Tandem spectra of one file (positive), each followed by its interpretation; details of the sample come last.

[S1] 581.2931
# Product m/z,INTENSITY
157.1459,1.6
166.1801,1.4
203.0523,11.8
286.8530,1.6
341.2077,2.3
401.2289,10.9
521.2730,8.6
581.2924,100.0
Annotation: C28H46NaO11+; most likely C28H46O11 as [M+Na]+. No structure assigned. It comes off at 410 s.
Peaks: 203.0523 C6H12NaO6+; 341.2077 C20H30NaO3+; 401.2289 C22H34NaO5+ loss of C6H12O6; 521.2730 C26H42NaO9+ loss of C2H4O2; 581.2924 precursor

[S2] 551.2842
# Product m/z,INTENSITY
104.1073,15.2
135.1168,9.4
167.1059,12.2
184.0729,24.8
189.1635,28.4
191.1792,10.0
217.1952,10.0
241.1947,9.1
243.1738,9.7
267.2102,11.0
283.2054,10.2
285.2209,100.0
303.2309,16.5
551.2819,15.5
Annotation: Ion formula C29H43O10+; adduct and structure open. It comes off at 400 s.
Peaks: 135.1168 C10H15+; 167.1059 C10H15O2+; 184.0729 C9H12O4+•; 189.1635 C14H21+; 191.1792 C14H23+; 217.1952 C16H25+; 241.1947 C18H25+; 243.1738 C17H23O+; 267.2102 C20H27+; 283.2054 C20H27O+; 285.2209 C20H29O+; 303.2309 C20H31O2+; 551.2819 precursor

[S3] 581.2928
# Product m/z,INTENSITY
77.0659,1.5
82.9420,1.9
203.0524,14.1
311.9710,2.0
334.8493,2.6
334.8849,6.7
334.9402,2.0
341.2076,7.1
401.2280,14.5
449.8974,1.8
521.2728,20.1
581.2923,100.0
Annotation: C28H46NaO11+; most likely C28H46O11 as [M+Na]+. No structure assigned. It comes off at 400 s.
Peaks: 203.0524 C6H12NaO6+; 341.2076 C20H30NaO3+; 401.2280 C22H34NaO5+ loss of C6H12O6; 521.2728 C26H42NaO9+ loss of C2H4O2; 581.2923 precursor

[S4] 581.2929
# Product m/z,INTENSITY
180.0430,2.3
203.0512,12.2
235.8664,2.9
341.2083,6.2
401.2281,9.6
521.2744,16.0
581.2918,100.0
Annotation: C28H46NaO11+; most likely C28H46O11 as [M+Na]+. No structure assigned. It comes off at 403 s.
Peaks: 341.2083 C20H30NaO3+; 401.2281 C22H34NaO5+ loss of C6H12O6; 581.2918 precursor

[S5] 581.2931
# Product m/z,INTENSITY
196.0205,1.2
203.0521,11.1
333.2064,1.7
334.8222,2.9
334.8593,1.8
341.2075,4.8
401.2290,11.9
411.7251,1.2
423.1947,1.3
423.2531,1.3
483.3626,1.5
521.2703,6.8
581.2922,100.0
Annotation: C28H46NaO11+; most likely C28H46O11 as [M+Na]+. No structure assigned. It comes off at 407 s.
Peaks: 203.0521 C6H12NaO6+; 333.2064 C20H29O4+; 341.2075 C20H30NaO3+; 401.2290 C22H34NaO5+ loss of C6H12O6; 423.2531 C27H35O4+ loss of CH11NaO7; 521.2703 C26H42NaO9+ loss of C2H4O2; 581.2922 precursor

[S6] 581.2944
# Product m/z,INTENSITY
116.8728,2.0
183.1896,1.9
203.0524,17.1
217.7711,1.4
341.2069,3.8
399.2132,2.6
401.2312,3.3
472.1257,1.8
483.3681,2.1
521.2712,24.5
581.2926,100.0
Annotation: C28H46NaO11+; most likely C28H46O11 as [M+Na]+. No structure assigned. It comes off at 381 s.
Peaks: 203.0524 C6H12NaO6+; 399.2132 C22H32NaO5+ loss of C6H14O6; 401.2312 C22H34NaO5+ loss of C6H12O6; 521.2712 C26H42NaO9+ loss of C2H4O2; 581.2926 precursor

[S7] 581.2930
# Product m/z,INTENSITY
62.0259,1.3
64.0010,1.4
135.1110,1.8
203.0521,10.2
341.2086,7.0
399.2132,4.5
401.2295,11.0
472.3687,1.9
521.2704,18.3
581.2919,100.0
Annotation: C28H46NaO11+; most likely C28H46O11 as [M+Na]+. No structure assigned. It comes off at 399 s.
Peaks: 203.0521 C6H12NaO6+; 341.2086 C20H30NaO3+; 399.2132 C22H32NaO5+ loss of C6H14O6; 401.2295 C22H34NaO5+ loss of C6H12O6; 521.2704 C26H42NaO9+ loss of C2H4O2; 581.2919 precursor

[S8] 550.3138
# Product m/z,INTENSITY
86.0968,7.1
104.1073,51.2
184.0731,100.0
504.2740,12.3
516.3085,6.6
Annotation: Ion formula C26H49NO9P+; adduct and structure open. It comes off at 399 s.
Peaks: 86.0968 C5H12N+; 104.1073 C5H14NO+; 184.0731 C5H15NO4P+; 504.2740 C24H43NO8P+ loss of C2H6O

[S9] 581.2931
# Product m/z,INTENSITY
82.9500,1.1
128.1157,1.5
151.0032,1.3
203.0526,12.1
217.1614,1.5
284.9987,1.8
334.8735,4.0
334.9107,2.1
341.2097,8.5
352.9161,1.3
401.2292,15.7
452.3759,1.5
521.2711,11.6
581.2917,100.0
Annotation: C28H46NaO11+; most likely C28H46O11 as [M+Na]+. No structure assigned. It comes off at 405 s.
Peaks: 203.0526 C6H12NaO6+; 341.2097 C20H30NaO3+; 401.2292 C22H34NaO5+ loss of C6H12O6; 521.2711 C26H42NaO9+ loss of C2H4O2; 581.2917 precursor

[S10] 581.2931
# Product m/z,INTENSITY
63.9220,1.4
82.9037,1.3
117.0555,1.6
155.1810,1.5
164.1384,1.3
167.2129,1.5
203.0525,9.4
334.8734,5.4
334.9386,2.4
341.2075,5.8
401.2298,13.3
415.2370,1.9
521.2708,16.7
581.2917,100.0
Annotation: C28H46NaO11+; most likely C28H46O11 as [M+Na]+. No structure assigned. It comes off at 401 s.
Peaks: 117.0555 C5H9O3+; 203.0525 C6H12NaO6+; 341.2075 C20H30NaO3+; 401.2298 C22H34NaO5+ loss of C6H12O6; 521.2708 C26H42NaO9+ loss of C2H4O2; 581.2917 precursor

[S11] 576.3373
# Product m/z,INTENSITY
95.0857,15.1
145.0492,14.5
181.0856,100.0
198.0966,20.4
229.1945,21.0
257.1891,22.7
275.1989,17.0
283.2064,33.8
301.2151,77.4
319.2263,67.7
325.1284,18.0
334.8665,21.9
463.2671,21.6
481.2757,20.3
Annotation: Ion formula C28H50NO11+; adduct and structure open. It comes off at 397 s.
Peaks: 95.0857 C7H11+; 145.0492 C6H9O4+; 181.0856 C10H13O3+; 198.0966 C6H16NO6+; 229.1945 C17H25+; 257.1891 C18H25O+; 283.2064 C20H27O+; 301.2151 C20H29O2+; 319.2263 C20H31O3+; 463.2671 C26H39O7+ loss of C2H11NO4

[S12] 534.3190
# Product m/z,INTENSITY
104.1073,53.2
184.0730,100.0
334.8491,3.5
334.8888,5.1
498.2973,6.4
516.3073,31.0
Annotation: [M+H]+ of PC 18:2, C26H48NO8P. It comes off at 385 s.
Peaks: 104.1073 C5H14NO+; 184.0730 C5H15NO4P+; 498.2973 C26H45NO6P+ loss of 2 H2O; 516.3073 C26H47NO7P+ loss of H2O

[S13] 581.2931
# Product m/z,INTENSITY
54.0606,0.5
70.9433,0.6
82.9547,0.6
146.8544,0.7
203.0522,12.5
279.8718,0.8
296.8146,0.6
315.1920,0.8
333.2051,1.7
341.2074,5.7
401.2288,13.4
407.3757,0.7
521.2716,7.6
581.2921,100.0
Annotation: C28H46NaO11+; most likely C28H46O11 as [M+Na]+. No structure assigned. It comes off at 406 s.
Peaks: 203.0522 C6H12NaO6+; 315.1920 C18H28NaO3+; 341.2074 C20H30NaO3+; 401.2288 C22H34NaO5+ loss of C6H12O6; 521.2716 C26H42NaO9+ loss of C2H4O2; 581.2921 precursor

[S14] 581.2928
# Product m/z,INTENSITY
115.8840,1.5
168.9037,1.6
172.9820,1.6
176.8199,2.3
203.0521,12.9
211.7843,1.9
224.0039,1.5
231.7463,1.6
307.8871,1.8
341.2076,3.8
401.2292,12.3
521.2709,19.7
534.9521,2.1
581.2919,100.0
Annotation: C28H46NaO11+; most likely C28H46O11 as [M+Na]+. No structure assigned. It comes off at 402 s.
Peaks: 203.0521 C6H12NaO6+; 341.2076 C20H30NaO3+; 401.2292 C22H34NaO5+ loss of C6H12O6; 521.2709 C26H42NaO9+ loss of C2H4O2; 581.2919 precursor

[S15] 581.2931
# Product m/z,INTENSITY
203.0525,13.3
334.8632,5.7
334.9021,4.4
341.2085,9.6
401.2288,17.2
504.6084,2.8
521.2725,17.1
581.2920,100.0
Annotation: C28H46NaO11+; most likely C28H46O11 as [M+Na]+. No structure assigned. It comes off at 404 s.
Peaks: 203.0525 C6H12NaO6+; 341.2085 C20H30NaO3+; 401.2288 C22H34NaO5+ loss of C6H12O6; 521.2725 C26H42NaO9+ loss of C2H4O2; 581.2920 precursor

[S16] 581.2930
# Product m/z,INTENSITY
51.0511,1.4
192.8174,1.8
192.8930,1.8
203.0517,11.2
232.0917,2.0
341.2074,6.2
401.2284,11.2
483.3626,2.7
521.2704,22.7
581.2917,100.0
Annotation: C28H46NaO11+; most likely C28H46O11 as [M+Na]+. No structure assigned. It comes off at 401 s.
Peaks: 203.0517 C6H12NaO6+; 341.2074 C20H30NaO3+; 401.2284 C22H34NaO5+ loss of C6H12O6; 521.2704 C26H42NaO9+ loss of C2H4O2; 581.2917 precursor

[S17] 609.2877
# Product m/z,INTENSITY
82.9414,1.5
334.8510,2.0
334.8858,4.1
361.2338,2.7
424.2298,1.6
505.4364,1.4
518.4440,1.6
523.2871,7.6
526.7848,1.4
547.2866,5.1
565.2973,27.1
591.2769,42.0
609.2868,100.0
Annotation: C29H46NaO12+; most likely C29H46O12 as [M+Na]+. No structure assigned. It comes off at 399 s.
Peaks: 361.2338 C20H34NaO4+; 523.2871 C26H44NaO9+ loss of C3H2O3; 547.2866 C28H44NaO9+ loss of CH2O3; 565.2973 C28H46NaO10+ loss of CO2; 591.2769 C29H44NaO11+ loss of H2O; 609.2868 precursor

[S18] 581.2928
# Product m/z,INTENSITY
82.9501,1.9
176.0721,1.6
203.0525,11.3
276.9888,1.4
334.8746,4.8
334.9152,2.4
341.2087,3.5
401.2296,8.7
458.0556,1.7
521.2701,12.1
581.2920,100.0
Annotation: C28H46NaO11+; most likely C28H46O11 as [M+Na]+. No structure assigned. It comes off at 409 s.
Peaks: 203.0525 C6H12NaO6+; 341.2087 C20H30NaO3+; 401.2296 C22H34NaO5+ loss of C6H12O6; 521.2701 C26H42NaO9+ loss of C2H4O2; 581.2920 precursor

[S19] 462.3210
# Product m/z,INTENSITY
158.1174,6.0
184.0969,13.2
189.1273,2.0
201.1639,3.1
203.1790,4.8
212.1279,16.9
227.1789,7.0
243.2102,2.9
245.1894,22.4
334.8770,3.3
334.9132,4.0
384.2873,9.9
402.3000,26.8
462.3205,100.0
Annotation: Ion formula C27H44NO5+; adduct and structure open. It comes off at 408 s.
Peaks: 158.1174 C8H16NO2+; 184.0969 C9H14NO3+; 189.1273 C13H17O+; 201.1639 C15H21+; 203.1790 C15H23+; 212.1279 C11H18NO3+; 227.1789 C17H23+; 243.2102 C18H27+; 245.1894 C17H25O+; 402.3000 C25H40NO3+ loss of C2H4O2; 462.3205 precursor

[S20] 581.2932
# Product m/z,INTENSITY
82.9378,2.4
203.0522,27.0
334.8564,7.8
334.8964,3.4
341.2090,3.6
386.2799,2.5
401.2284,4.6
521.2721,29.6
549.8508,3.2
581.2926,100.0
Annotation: C28H46NaO11+; most likely C28H46O11 as [M+Na]+. No structure assigned. It comes off at 380 s.
Peaks: 203.0522 C6H12NaO6+; 341.2090 C20H30NaO3+; 401.2284 C22H34NaO5+ loss of C6H12O6; 521.2721 C26H42NaO9+ loss of C2H4O2; 581.2926 precursor

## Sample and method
Source: Vitex agnus-castus
Instrument: Orbitrap Fusion
This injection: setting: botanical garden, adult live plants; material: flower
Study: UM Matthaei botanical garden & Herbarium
